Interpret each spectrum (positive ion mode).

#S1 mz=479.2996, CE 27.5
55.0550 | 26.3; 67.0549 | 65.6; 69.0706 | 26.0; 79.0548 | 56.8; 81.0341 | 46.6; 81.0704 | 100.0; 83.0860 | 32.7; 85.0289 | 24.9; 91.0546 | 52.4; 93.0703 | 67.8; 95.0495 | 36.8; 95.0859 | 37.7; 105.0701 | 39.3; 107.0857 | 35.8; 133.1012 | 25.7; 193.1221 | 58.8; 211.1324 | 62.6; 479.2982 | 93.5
The ion is C27H43O7+. Confidence 0.93.
Assigned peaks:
- 479.2982 = C27H43O7+ (precursor)
- 211.1324 = C12H19O3+
- 193.1221 = C12H17O2+
- 133.1012 = C10H13+
- 107.0857 = C8H11+
- 105.0701 = C8H9+
- 95.0859 = C7H11+
- 95.0495 = C6H7O+
- 93.0703 = C7H9+
- 91.0546 = C7H7+
- 85.0289 = C4H5O2+
- 83.0860 = C6H11+
- 81.0704 = C6H9+
- 81.0341 = C5H5O+
- 79.0548 = C6H7+
- 69.0706 = C5H9+
- 67.0549 = C5H7+
- 55.0550 = C4H7+

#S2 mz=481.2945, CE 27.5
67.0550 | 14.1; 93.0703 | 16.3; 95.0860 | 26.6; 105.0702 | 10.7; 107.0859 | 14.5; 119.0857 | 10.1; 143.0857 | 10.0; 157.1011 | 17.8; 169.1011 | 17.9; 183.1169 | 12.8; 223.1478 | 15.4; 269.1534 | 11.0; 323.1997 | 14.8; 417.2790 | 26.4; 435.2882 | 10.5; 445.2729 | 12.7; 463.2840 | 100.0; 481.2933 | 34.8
The ion is C30H41O5+. Confidence 1.00.
Assigned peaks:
- 481.2933 = C30H41O5+ (precursor)
- 463.2840 = C30H39O4+ (loss of H2O)
- 445.2729 = C30H37O3+ (loss of 2 H2O)
- 435.2882 = C29H39O3+ (loss of CH2O2)
- 417.2790 = C29H37O2+ (loss of CH2O2 + H2O)
- 323.1997 = C22H27O2+
- 269.1534 = C18H21O2+
- 223.1478 = C17H19+
- 183.1169 = C14H15+
- 169.1011 = C13H13+
- 157.1011 = C12H13+
- 143.0857 = C11H11+
- 119.0857 = C9H11+
- 107.0859 = C8H11+
- 105.0702 = C8H9+
- 95.0860 = C7H11+
- 93.0703 = C7H9+
- 67.0550 = C5H7+

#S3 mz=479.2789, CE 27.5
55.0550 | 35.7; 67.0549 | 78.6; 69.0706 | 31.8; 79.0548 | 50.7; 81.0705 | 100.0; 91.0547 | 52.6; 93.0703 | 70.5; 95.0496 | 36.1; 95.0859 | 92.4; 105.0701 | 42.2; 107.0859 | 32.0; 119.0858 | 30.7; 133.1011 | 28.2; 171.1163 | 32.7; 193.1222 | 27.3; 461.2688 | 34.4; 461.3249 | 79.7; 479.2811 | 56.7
The ion is C30H39O5+. Confidence 0.95.
Assigned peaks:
- 479.2811 = C30H39O5+ (precursor)
- 461.2688 = C30H37O4+ (loss of H2O)
- 193.1222 = C12H17O2+
- 171.1163 = C13H15+
- 133.1011 = C10H13+
- 119.0858 = C9H11+
- 107.0859 = C8H11+
- 105.0701 = C8H9+
- 95.0859 = C7H11+
- 95.0496 = C6H7O+
- 93.0703 = C7H9+
- 91.0547 = C7H7+
- 81.0705 = C6H9+
- 79.0548 = C6H7+
- 69.0706 = C5H9+
- 67.0549 = C5H7+
- 55.0550 = C4H7+

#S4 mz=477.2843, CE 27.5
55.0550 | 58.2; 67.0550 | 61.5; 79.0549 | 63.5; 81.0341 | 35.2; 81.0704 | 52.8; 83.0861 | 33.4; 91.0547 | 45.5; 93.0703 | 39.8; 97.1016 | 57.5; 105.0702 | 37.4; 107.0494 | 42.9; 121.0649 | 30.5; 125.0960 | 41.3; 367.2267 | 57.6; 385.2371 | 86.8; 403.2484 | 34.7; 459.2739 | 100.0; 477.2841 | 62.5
The ion is C27H41O7+. Confidence 0.95.
Assigned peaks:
- 477.2841 = C27H41O7+ (precursor)
- 459.2739 = C27H39O6+ (loss of H2O)
- 403.2484 = C24H35O5+ (loss of C3H6O2)
- 385.2371 = C24H33O4+ (loss of C3H8O3)
- 367.2267 = C24H31O3+
- 125.0960 = C8H13O+
- 121.0649 = C8H9O+
- 107.0494 = C7H7O+
- 105.0702 = C8H9+
- 97.1016 = C7H13+
- 93.0703 = C7H9+
- 91.0547 = C7H7+
- 83.0861 = C6H11+
- 81.0704 = C6H9+
- 81.0341 = C5H5O+
- 79.0549 = C6H7+
- 67.0550 = C5H7+
- 55.0550 = C4H7+

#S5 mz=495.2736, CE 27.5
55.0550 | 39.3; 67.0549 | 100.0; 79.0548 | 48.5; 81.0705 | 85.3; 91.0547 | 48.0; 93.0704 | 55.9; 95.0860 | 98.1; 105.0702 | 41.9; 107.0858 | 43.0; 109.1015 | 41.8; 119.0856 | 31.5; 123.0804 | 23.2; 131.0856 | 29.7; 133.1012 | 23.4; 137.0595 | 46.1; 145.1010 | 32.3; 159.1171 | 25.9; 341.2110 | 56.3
The ion is C30H39O6+. Confidence 0.93.
Assigned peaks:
- 341.2110 = C22H29O3+
- 159.1171 = C12H15+
- 145.1010 = C11H13+
- 137.0595 = C8H9O2+
- 133.1012 = C10H13+
- 131.0856 = C10H11+
- 123.0804 = C8H11O+
- 119.0856 = C9H11+
- 109.1015 = C8H13+
- 107.0858 = C8H11+
- 105.0702 = C8H9+
- 95.0860 = C7H11+
- 93.0704 = C7H9+
- 91.0547 = C7H7+
- 81.0705 = C6H9+
- 79.0548 = C6H7+
- 67.0549 = C5H7+
- 55.0550 = C4H7+

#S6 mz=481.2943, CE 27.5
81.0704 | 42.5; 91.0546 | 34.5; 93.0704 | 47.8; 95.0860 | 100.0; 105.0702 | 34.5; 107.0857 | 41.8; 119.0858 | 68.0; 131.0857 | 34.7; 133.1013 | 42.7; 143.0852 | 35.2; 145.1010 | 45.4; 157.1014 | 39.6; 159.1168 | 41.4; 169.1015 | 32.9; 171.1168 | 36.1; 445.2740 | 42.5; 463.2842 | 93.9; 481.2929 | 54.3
The ion is C30H41O5+. Confidence 1.00.
Assigned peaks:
- 481.2929 = C30H41O5+ (precursor)
- 463.2842 = C30H39O4+ (loss of H2O)
- 445.2740 = C30H37O3+ (loss of 2 H2O)
- 171.1168 = C13H15+
- 169.1015 = C13H13+
- 159.1168 = C12H15+
- 157.1014 = C12H13+
- 145.1010 = C11H13+
- 143.0852 = C11H11+
- 133.1013 = C10H13+
- 131.0857 = C10H11+
- 119.0858 = C9H11+
- 107.0857 = C8H11+
- 105.0702 = C8H9+
- 95.0860 = C7H11+
- 93.0704 = C7H9+
- 91.0546 = C7H7+
- 81.0704 = C6H9+

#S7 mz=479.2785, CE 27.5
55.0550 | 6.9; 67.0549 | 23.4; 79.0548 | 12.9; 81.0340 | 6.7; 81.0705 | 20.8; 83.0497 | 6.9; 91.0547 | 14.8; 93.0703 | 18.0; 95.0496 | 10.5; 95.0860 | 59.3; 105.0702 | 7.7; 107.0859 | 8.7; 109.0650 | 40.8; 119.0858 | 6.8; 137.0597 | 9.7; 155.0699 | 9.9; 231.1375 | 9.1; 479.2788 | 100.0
The ion is C30H39O5+. Confidence 0.95.
Assigned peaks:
- 479.2788 = C30H39O5+ (precursor)
- 231.1375 = C15H19O2+
- 155.0699 = C8H11O3+
- 137.0597 = C8H9O2+
- 119.0858 = C9H11+
- 109.0650 = C7H9O+
- 107.0859 = C8H11+
- 105.0702 = C8H9+
- 95.0860 = C7H11+
- 95.0496 = C6H7O+
- 93.0703 = C7H9+
- 91.0547 = C7H7+
- 83.0497 = C5H7O+
- 81.0705 = C6H9+
- 81.0340 = C5H5O+
- 79.0548 = C6H7+
- 67.0549 = C5H7+
- 55.0550 = C4H7+

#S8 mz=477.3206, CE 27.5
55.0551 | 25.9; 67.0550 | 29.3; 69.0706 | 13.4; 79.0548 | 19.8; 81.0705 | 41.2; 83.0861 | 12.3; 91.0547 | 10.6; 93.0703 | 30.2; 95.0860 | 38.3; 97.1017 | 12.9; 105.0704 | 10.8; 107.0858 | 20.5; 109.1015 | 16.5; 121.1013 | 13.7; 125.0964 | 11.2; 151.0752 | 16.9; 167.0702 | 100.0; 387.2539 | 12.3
The ion is C28H45O6+. Confidence 0.99.
Assigned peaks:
- 387.2539 = C24H35O4+ (loss of C4H10O2)
- 167.0702 = C9H11O3+
- 151.0752 = C9H11O2+
- 125.0964 = C8H13O+
- 121.1013 = C9H13+
- 109.1015 = C8H13+
- 107.0858 = C8H11+
- 105.0704 = C8H9+
- 97.1017 = C7H13+
- 95.0860 = C7H11+
- 93.0703 = C7H9+
- 91.0547 = C7H7+
- 83.0861 = C6H11+
- 81.0705 = C6H9+
- 79.0548 = C6H7+
- 69.0706 = C5H9+
- 67.0550 = C5H7+
- 55.0551 = C4H7+

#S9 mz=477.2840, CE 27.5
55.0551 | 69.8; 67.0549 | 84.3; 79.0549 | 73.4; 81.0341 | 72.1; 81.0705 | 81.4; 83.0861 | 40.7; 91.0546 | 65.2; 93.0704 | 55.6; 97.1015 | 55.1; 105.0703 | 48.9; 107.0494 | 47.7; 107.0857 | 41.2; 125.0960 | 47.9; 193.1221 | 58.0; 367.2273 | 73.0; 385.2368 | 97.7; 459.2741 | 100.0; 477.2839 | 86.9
The ion is C27H41O7+. Confidence 0.95.
Assigned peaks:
- 477.2839 = C27H41O7+ (precursor)
- 459.2741 = C27H39O6+ (loss of H2O)
- 385.2368 = C24H33O4+ (loss of C3H8O3)
- 367.2273 = C24H31O3+
- 193.1221 = C12H17O2+
- 125.0960 = C8H13O+
- 107.0857 = C8H11+
- 107.0494 = C7H7O+
- 105.0703 = C8H9+
- 97.1015 = C7H13+
- 93.0704 = C7H9+
- 91.0546 = C7H7+
- 83.0861 = C6H11+
- 81.0705 = C6H9+
- 81.0341 = C5H5O+
- 79.0549 = C6H7+
- 67.0549 = C5H7+
- 55.0551 = C4H7+

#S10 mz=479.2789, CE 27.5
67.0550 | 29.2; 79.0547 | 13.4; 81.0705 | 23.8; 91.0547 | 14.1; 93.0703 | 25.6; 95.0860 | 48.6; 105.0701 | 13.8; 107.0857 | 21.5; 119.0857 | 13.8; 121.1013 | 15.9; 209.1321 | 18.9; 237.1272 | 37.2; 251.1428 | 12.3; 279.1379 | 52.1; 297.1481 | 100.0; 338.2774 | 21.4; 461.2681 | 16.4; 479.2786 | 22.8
Tentative composition C30H39O5+. Confidence 0.82.
Assigned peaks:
- 479.2786 = C30H39O5+ (precursor)
- 461.2681 = C30H37O4+ (loss of H2O)
- 297.1481 = C19H21O3+
- 279.1379 = C19H19O2+
- 251.1428 = C18H19O+
- 237.1272 = C17H17O+
- 209.1321 = C16H17+
- 121.1013 = C9H13+
- 119.0857 = C9H11+
- 107.0857 = C8H11+
- 105.0701 = C8H9+
- 95.0860 = C7H11+
- 93.0703 = C7H9+
- 91.0547 = C7H7+
- 81.0705 = C6H9+
- 79.0547 = C6H7+
- 67.0550 = C5H7+

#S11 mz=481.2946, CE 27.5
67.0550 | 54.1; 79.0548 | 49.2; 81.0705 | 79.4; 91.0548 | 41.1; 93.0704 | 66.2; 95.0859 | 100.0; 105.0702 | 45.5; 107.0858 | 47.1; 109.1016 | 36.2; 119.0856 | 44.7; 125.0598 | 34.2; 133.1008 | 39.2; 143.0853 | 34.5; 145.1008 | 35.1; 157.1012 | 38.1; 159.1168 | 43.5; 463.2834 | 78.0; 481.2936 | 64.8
Precursor ion composition C30H41O5+; no structure assigned.
Assigned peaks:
- 481.2936 = C30H41O5+ (precursor)
- 463.2834 = C30H39O4+ (loss of H2O)
- 159.1168 = C12H15+
- 157.1012 = C12H13+
- 145.1008 = C11H13+
- 143.0853 = C11H11+
- 133.1008 = C10H13+
- 125.0598 = C7H9O2+
- 119.0856 = C9H11+
- 109.1016 = C8H13+
- 107.0858 = C8H11+
- 105.0702 = C8H9+
- 95.0859 = C7H11+
- 93.0704 = C7H9+
- 91.0548 = C7H7+
- 81.0705 = C6H9+
- 79.0548 = C6H7+
- 67.0550 = C5H7+

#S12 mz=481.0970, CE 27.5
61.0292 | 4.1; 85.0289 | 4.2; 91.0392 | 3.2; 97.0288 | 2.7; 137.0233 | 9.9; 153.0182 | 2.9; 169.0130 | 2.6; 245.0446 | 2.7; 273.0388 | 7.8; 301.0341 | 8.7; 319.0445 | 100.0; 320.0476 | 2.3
[M+H]+ of C21H20O13: Myricetin-3-O-galactoside, O=c1c(OC2OC(CO)C(O)C(O)C2O)c(-c2cc(O)c(O)c(O)c2)oc2cc(O)cc(O)c12, or an isomer much like it. Confidence 0.97.
Assigned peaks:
- 319.0445 = C15H11O8+
- 301.0341 = C15H9O7+
- 273.0388 = C14H9O6+
- 137.0233 = C7H5O3+
- 85.0289 = C4H5O2+
- 61.0292 = C2H5O2+
Possible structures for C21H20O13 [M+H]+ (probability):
- Myricetin-3-O-galactoside, O=c1c(OC2OC(CO)C(O)C(O)C2O)c(-c2cc(O)c(O)c(O)c2)oc2cc(O)cc(O)c12, p=0.43
- not listed, p=0.57

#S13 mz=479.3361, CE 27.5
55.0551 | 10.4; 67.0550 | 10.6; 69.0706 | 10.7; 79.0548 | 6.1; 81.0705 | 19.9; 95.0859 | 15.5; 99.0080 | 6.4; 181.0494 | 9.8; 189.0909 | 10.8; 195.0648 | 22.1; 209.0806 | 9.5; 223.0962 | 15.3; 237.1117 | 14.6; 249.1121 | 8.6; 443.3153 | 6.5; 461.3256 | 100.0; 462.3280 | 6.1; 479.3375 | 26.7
The ion is C28H47O6+. Confidence 0.97.
Assigned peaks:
- 479.3375 = C28H47O6+ (precursor)
- 461.3256 = C28H45O5+ (loss of H2O)
- 443.3153 = C28H43O4+ (loss of 2 H2O)
- 249.1121 = C14H17O4+
- 237.1117 = C13H17O4+
- 223.0962 = C12H15O4+
- 209.0806 = C11H13O4+
- 195.0648 = C10H11O4+
- 189.0909 = C12H13O2+
- 181.0494 = C9H9O4+
- 99.0080 = C4H3O3+
- 95.0859 = C7H11+
- 81.0705 = C6H9+
- 79.0548 = C6H7+
- 69.0706 = C5H9+
- 67.0550 = C5H7+
- 55.0551 = C4H7+

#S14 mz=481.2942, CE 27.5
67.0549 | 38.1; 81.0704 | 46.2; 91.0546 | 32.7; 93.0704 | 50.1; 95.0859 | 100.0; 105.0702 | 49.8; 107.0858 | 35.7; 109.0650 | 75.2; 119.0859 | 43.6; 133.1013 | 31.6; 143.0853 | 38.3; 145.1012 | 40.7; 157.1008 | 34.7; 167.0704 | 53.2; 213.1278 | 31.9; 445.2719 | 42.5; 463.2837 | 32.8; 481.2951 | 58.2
The ion is C30H41O5+. Confidence 1.00.
Assigned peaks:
- 481.2951 = C30H41O5+ (precursor)
- 463.2837 = C30H39O4+ (loss of H2O)
- 213.1278 = C15H17O+
- 167.0704 = C9H11O3+
- 157.1008 = C12H13+
- 145.1012 = C11H13+
- 143.0853 = C11H11+
- 133.1013 = C10H13+
- 119.0859 = C9H11+
- 109.0650 = C7H9O+
- 107.0858 = C8H11+
- 105.0702 = C8H9+
- 95.0859 = C7H11+
- 93.0704 = C7H9+
- 91.0546 = C7H7+
- 81.0704 = C6H9+
- 67.0549 = C5H7+

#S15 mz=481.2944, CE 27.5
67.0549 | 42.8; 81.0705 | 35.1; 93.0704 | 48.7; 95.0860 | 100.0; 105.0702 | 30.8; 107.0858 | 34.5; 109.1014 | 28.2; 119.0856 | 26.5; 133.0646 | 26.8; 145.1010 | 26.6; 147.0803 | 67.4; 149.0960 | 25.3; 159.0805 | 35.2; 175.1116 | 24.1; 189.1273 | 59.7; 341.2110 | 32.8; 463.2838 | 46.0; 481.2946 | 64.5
The ion is C30H41O5+. Confidence 1.00.
Assigned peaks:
- 481.2946 = C30H41O5+ (precursor)
- 463.2838 = C30H39O4+ (loss of H2O)
- 341.2110 = C22H29O3+
- 189.1273 = C13H17O+
- 175.1116 = C12H15O+
- 159.0805 = C11H11O+
- 149.0960 = C10H13O+
- 147.0803 = C10H11O+
- 145.1010 = C11H13+
- 133.0646 = C9H9O+
- 119.0856 = C9H11+
- 109.1014 = C8H13+
- 107.0858 = C8H11+
- 105.0702 = C8H9+
- 95.0860 = C7H11+
- 93.0704 = C7H9+
- 81.0705 = C6H9+
- 67.0549 = C5H7+

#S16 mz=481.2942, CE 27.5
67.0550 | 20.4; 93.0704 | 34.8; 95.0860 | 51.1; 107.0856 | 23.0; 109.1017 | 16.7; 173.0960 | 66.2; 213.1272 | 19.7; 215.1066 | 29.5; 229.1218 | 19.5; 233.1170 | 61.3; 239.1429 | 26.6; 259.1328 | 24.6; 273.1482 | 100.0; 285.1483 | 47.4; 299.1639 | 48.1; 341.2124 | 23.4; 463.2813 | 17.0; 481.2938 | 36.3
Precursor ion composition C30H41O5+; no structure assigned.
Assigned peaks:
- 481.2938 = C30H41O5+ (precursor)
- 341.2124 = C22H29O3+
- 299.1639 = C19H23O3+
- 285.1483 = C18H21O3+
- 273.1482 = C17H21O3+
- 259.1328 = C16H19O3+
- 239.1429 = C17H19O+
- 233.1170 = C14H17O3+
- 229.1218 = C15H17O2+
- 215.1066 = C14H15O2+
- 213.1272 = C15H17O+
- 173.0960 = C12H13O+
- 109.1017 = C8H13+
- 107.0856 = C8H11+
- 95.0860 = C7H11+
- 93.0704 = C7H9+
- 67.0550 = C5H7+

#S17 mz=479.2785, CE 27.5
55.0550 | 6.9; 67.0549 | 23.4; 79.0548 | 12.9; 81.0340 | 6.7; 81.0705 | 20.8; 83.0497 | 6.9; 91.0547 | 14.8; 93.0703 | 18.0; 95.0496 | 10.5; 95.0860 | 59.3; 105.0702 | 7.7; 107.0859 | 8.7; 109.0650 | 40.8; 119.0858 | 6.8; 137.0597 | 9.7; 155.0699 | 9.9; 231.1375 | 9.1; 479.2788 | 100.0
The ion is C30H39O5+. Confidence 0.95.
Assigned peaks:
- 479.2788 = C30H39O5+ (precursor)
- 231.1375 = C15H19O2+
- 155.0699 = C8H11O3+
- 137.0597 = C8H9O2+
- 119.0858 = C9H11+
- 109.0650 = C7H9O+
- 107.0859 = C8H11+
- 105.0702 = C8H9+
- 95.0860 = C7H11+
- 95.0496 = C6H7O+
- 93.0703 = C7H9+
- 91.0547 = C7H7+
- 83.0497 = C5H7O+
- 81.0705 = C6H9+
- 81.0340 = C5H5O+
- 79.0548 = C6H7+
- 67.0549 = C5H7+
- 55.0550 = C4H7+

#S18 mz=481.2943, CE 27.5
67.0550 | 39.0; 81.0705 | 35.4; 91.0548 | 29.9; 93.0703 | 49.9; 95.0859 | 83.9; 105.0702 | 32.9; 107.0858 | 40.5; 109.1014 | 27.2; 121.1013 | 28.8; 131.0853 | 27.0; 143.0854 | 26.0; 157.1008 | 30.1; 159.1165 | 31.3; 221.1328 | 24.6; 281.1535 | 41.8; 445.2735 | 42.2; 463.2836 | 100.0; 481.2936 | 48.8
The ion is C30H41O5+. Confidence 1.00.
Assigned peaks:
- 481.2936 = C30H41O5+ (precursor)
- 463.2836 = C30H39O4+ (loss of H2O)
- 445.2735 = C30H37O3+ (loss of 2 H2O)
- 281.1535 = C19H21O2+
- 221.1328 = C17H17+
- 159.1165 = C12H15+
- 157.1008 = C12H13+
- 143.0854 = C11H11+
- 131.0853 = C10H11+
- 121.1013 = C9H13+
- 109.1014 = C8H13+
- 107.0858 = C8H11+
- 105.0702 = C8H9+
- 95.0859 = C7H11+
- 93.0703 = C7H9+
- 91.0548 = C7H7+
- 81.0705 = C6H9+
- 67.0550 = C5H7+

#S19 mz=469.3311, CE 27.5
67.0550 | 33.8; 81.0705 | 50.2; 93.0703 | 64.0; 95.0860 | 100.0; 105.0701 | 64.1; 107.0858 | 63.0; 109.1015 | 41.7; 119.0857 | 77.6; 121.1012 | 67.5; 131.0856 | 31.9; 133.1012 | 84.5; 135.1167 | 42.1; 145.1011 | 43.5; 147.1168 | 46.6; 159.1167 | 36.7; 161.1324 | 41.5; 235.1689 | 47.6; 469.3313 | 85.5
C30H45O4+; most likely C30H44O4 as [M+H]+. No structure assigned. Confidence 0.82.
Assigned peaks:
- 469.3313 = C30H45O4+ (precursor)
- 235.1689 = C15H23O2+
- 161.1324 = C12H17+
- 159.1167 = C12H15+
- 147.1168 = C11H15+
- 145.1011 = C11H13+
- 135.1167 = C10H15+
- 133.1012 = C10H13+
- 131.0856 = C10H11+
- 121.1012 = C9H13+
- 119.0857 = C9H11+
- 109.1015 = C8H13+
- 107.0858 = C8H11+
- 105.0701 = C8H9+
- 95.0860 = C7H11+
- 93.0703 = C7H9+
- 81.0705 = C6H9+
- 67.0550 = C5H7+

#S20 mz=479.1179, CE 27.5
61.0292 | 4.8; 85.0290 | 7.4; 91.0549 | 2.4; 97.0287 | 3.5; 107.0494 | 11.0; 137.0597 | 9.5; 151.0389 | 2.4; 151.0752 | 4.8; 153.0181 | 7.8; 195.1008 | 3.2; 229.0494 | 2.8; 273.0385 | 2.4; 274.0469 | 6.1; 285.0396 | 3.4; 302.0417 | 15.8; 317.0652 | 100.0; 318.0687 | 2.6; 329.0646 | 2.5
[M+H]+ of C22H22O12. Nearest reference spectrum Isorhamnetin-3-O-glucoside, C1(O)C(CO)OC(Oc2c(-c3ccc(O)c(OC)c3)oc3cc(O)cc(O)c3c2=O)C(O)C1O; the fit is partial, so an isomer is as likely.
Assigned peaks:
- 317.0652 = C16H13O7+
- 302.0417 = C15H10O7+•
- 285.0396 = C15H9O6+
- 273.0385 = C14H9O6+
- 229.0494 = C13H9O4+
- 153.0181 = C7H5O4+
- 151.0389 = C8H7O3+
- 97.0287 = C5H5O2+
- 85.0290 = C4H5O2+
- 61.0292 = C2H5O2+

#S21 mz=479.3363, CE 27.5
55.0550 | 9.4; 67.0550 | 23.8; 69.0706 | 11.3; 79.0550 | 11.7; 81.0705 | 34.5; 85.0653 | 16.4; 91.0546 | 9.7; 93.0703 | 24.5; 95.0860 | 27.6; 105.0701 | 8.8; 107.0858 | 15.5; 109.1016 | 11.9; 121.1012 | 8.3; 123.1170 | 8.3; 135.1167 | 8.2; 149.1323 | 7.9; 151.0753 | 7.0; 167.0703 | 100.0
The ion is C28H47O6+. Confidence 0.99.
Assigned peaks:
- 167.0703 = C9H11O3+
- 151.0753 = C9H11O2+
- 149.1323 = C11H17+
- 135.1167 = C10H15+
- 123.1170 = C9H15+
- 121.1012 = C9H13+
- 109.1016 = C8H13+
- 107.0858 = C8H11+
- 105.0701 = C8H9+
- 95.0860 = C7H11+
- 93.0703 = C7H9+
- 91.0546 = C7H7+
- 85.0653 = C5H9O+
- 81.0705 = C6H9+
- 79.0550 = C6H7+
- 69.0706 = C5H9+
- 67.0550 = C5H7+
- 55.0550 = C4H7+

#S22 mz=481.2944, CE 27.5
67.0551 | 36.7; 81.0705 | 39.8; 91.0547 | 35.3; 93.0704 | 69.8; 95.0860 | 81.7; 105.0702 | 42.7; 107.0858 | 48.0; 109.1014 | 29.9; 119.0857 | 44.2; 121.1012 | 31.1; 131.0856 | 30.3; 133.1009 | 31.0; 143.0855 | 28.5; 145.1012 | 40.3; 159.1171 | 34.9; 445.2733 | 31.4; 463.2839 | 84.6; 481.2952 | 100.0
The ion is C30H41O5+. Confidence 1.00.
Assigned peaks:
- 481.2952 = C30H41O5+ (precursor)
- 463.2839 = C30H39O4+ (loss of H2O)
- 445.2733 = C30H37O3+ (loss of 2 H2O)
- 159.1171 = C12H15+
- 145.1012 = C11H13+
- 143.0855 = C11H11+
- 133.1009 = C10H13+
- 131.0856 = C10H11+
- 121.1012 = C9H13+
- 119.0857 = C9H11+
- 109.1014 = C8H13+
- 107.0858 = C8H11+
- 105.0702 = C8H9+
- 95.0860 = C7H11+
- 93.0704 = C7H9+
- 91.0547 = C7H7+
- 81.0705 = C6H9+
- 67.0551 = C5H7+

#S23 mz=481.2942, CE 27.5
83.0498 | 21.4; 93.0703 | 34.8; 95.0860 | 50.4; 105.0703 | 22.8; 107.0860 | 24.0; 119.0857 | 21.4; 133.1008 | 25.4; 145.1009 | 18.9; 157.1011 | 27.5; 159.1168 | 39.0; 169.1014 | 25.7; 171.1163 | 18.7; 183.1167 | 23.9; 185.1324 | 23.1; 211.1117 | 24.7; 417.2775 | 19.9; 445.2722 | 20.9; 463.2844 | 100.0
The ion is best explained as C30H41O5+.
Assigned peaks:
- 463.2844 = C30H39O4+ (loss of H2O)
- 445.2722 = C30H37O3+ (loss of 2 H2O)
- 417.2775 = C29H37O2+ (loss of CH2O2 + H2O)
- 211.1117 = C15H15O+
- 185.1324 = C14H17+
- 183.1167 = C14H15+
- 171.1163 = C13H15+
- 169.1014 = C13H13+
- 159.1168 = C12H15+
- 157.1011 = C12H13+
- 145.1009 = C11H13+
- 133.1008 = C10H13+
- 119.0857 = C9H11+
- 107.0860 = C8H11+
- 105.0703 = C8H9+
- 95.0860 = C7H11+
- 93.0703 = C7H9+
- 83.0498 = C5H7O+

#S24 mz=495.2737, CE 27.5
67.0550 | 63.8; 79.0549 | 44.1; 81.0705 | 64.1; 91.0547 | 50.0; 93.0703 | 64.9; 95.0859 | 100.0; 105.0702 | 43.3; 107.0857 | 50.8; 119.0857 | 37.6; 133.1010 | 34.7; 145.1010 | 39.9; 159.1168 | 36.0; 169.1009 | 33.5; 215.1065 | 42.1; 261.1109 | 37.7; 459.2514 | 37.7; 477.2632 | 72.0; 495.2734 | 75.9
The ion is C30H39O6+. Confidence 0.93.
Assigned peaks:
- 495.2734 = C30H39O6+ (precursor)
- 477.2632 = C30H37O5+ (loss of H2O)
- 459.2514 = C30H35O4+ (loss of 2 H2O)
- 215.1065 = C14H15O2+
- 169.1009 = C13H13+
- 159.1168 = C12H15+
- 145.1010 = C11H13+
- 133.1010 = C10H13+
- 119.0857 = C9H11+
- 107.0857 = C8H11+
- 105.0702 = C8H9+
- 95.0859 = C7H11+
- 93.0703 = C7H9+
- 91.0547 = C7H7+
- 81.0705 = C6H9+
- 79.0549 = C6H7+
- 67.0550 = C5H7+

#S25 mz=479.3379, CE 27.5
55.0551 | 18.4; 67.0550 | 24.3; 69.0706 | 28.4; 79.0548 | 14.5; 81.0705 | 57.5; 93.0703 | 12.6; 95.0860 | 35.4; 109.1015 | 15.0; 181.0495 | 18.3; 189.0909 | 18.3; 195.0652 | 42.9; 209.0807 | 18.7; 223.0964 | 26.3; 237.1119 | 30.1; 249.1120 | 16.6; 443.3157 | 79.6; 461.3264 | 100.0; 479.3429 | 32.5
The ion is C28H47O6+. Confidence 0.97.
Assigned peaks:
- 461.3264 = C28H45O5+ (loss of H2O)
- 443.3157 = C28H43O4+ (loss of 2 H2O)
- 249.1120 = C14H17O4+
- 237.1119 = C13H17O4+
- 223.0964 = C12H15O4+
- 209.0807 = C11H13O4+
- 195.0652 = C10H11O4+
- 189.0909 = C12H13O2+
- 181.0495 = C9H9O4+
- 109.1015 = C8H13+
- 95.0860 = C7H11+
- 93.0703 = C7H9+
- 81.0705 = C6H9+
- 79.0548 = C6H7+
- 69.0706 = C5H9+
- 67.0550 = C5H7+
- 55.0551 = C4H7+

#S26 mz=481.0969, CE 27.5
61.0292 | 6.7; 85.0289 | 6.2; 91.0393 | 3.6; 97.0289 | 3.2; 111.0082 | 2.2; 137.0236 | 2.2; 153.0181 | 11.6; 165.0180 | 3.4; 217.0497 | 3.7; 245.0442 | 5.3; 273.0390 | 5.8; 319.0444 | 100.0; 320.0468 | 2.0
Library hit: Myricetin-3-O-galactoside; C21H20O13; [M+H]+; c1c(O)cc(O)c2c(=O)c(OC3OC(CO)C(O)C(O)C3O)c(-c3cc(O)c(O)c(O)c3)oc12. Regioisomers cannot be ruled out by MS2.
Assigned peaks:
- 319.0444 = C15H11O8+
- 273.0390 = C14H9O6+
- 245.0442 = C13H9O5+
- 217.0497 = C12H9O4+
- 165.0180 = C8H5O4+
- 153.0181 = C7H5O4+
- 137.0236 = C7H5O3+
- 111.0082 = C5H3O3+
- 97.0289 = C5H5O2+
- 91.0393 = C3H7O3+
- 85.0289 = C4H5O2+
- 61.0292 = C2H5O2+

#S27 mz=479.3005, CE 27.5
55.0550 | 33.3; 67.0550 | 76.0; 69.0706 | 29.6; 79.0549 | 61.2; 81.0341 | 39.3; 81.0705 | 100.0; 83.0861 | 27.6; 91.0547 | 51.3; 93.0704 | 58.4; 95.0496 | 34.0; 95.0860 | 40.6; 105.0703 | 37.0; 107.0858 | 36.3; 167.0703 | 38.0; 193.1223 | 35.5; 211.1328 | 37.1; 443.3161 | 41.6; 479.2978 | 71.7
The ion is C27H43O7+. Confidence 0.93.
Assigned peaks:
- 479.2978 = C27H43O7+ (precursor)
- 211.1328 = C12H19O3+
- 193.1223 = C12H17O2+
- 167.0703 = C9H11O3+
- 107.0858 = C8H11+
- 105.0703 = C8H9+
- 95.0860 = C7H11+
- 95.0496 = C6H7O+
- 93.0704 = C7H9+
- 91.0547 = C7H7+
- 83.0861 = C6H11+
- 81.0705 = C6H9+
- 81.0341 = C5H5O+
- 79.0549 = C6H7+
- 69.0706 = C5H9+
- 67.0550 = C5H7+
- 55.0550 = C4H7+

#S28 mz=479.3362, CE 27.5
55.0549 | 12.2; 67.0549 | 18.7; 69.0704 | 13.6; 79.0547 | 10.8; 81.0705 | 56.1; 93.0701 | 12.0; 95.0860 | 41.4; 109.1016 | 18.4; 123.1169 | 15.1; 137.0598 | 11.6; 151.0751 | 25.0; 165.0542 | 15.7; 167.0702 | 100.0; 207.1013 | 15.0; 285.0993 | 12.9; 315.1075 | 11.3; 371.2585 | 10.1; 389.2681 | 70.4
The ion is C28H47O6+. Confidence 0.99.
Assigned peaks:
- 389.2681 = C24H37O4+ (loss of C4H10O2)
- 207.1013 = C12H15O3+
- 167.0702 = C9H11O3+
- 165.0542 = C9H9O3+
- 151.0751 = C9H11O2+
- 137.0598 = C8H9O2+
- 123.1169 = C9H15+
- 109.1016 = C8H13+
- 95.0860 = C7H11+
- 93.0701 = C7H9+
- 81.0705 = C6H9+
- 79.0547 = C6H7+
- 69.0704 = C5H9+
- 67.0549 = C5H7+
- 55.0549 = C4H7+

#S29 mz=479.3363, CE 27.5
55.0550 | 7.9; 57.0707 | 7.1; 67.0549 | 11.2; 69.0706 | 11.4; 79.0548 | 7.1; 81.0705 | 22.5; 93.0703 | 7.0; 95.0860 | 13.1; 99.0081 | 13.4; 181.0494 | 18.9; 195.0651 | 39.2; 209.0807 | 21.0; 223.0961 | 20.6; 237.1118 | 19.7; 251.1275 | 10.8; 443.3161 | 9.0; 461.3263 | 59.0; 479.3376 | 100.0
The ion is C28H47O6+. Confidence 0.97.
Assigned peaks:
- 479.3376 = C28H47O6+ (precursor)
- 461.3263 = C28H45O5+ (loss of H2O)
- 443.3161 = C28H43O4+ (loss of 2 H2O)
- 251.1275 = C14H19O4+
- 237.1118 = C13H17O4+
- 223.0961 = C12H15O4+
- 209.0807 = C11H13O4+
- 195.0651 = C10H11O4+
- 181.0494 = C9H9O4+
- 99.0081 = C4H3O3+
- 95.0860 = C7H11+
- 93.0703 = C7H9+
- 81.0705 = C6H9+
- 79.0548 = C6H7+
- 69.0706 = C5H9+
- 67.0549 = C5H7+
- 57.0707 = C4H9+
- 55.0550 = C4H7+

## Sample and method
Organism listed for the study: Kadsura longipedunculata
MS platform: Q Exactive
Dataset: Reference metabolome of Kadsura longipedunculata, several tissues, redundant spectra removed
